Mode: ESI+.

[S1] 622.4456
184.073 41 C9H12O4+•
279.223 2
338.223 1
342.212 1
381.310 3
423.371 1
459.223 2
474.925 1
542.432 5 C31H61NO4P+
557.263 2
587.512 12
604.439 3 C32H63NO7P+
605.459 1
605.507 4
622.442 100 C32H65NO8P+ (precursor)
Result: phosphatidylcholine; PC 24:0; C32H64NO8P; [M+H]+. Sum composition; the individual chains are not resolved. Retention time: 3.7 min.

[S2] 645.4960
59.063 2
86.098 2
184.074 52 C5H15NO4P+
195.036 2
253.092 4
508.523 3
645.497 100 C35H70N2O6P+ (precursor)
Result: Level 3: SM 30:2;O2 | C35H69N2O6P | [M+H]+. Only the total of carbons and double bonds is known. Retention time: 3.8 min.

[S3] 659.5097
184.073 31 C5H15NO4P+
195.037 1
317.178 1
386.251 1
423.313 1
471.864 1
597.418 3
597.452 2
599.385 1
599.433 28 C33H62NO6P+•
615.268 1
615.402 1
621.414 1
623.440 3
623.467 2
641.513 1
642.397 2
659.512 100 C36H72N2O6P+ (precursor)
Result: Lipid: SM 31:2;O2 (C36H71N2O6P, [M+H]+). Only the total of carbons and double bonds is known. Retention time: 4.2 min.

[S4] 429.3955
59.061 2
67.056 8
81.070 2
109.102 84 C8H13+
116.968 3
127.113 15 C8H15O+
165.091 7
180.995 2
195.036 8
267.271 4
268.271 3
309.174 2
329.008 3
371.053 19
383.334 13
393.375 58 C26H49O2+
411.384 100 C26H51O3+
412.386 7
Result: Likely formula C26H52O4 ([M+H]+, ion C26H53O4+). (p = 0.98). Retention time: 4.7 min.

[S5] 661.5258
184.073 74 C5H15NO4P+
661.527 100 C36H74N2O6P+ (precursor)
Result: Fragments are those of a sphingomyelin. Mass fits SM 31:1;O2, C36H73N2O6P, as [M+H]+. Only the total of carbons and double bonds is known. Retention time: 4.8 min.

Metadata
Sample origin: Homo sapiens
Method: positive mode QTOF
Clinical group: bipolar disorder (type I)
Material: fasted plasma
Title: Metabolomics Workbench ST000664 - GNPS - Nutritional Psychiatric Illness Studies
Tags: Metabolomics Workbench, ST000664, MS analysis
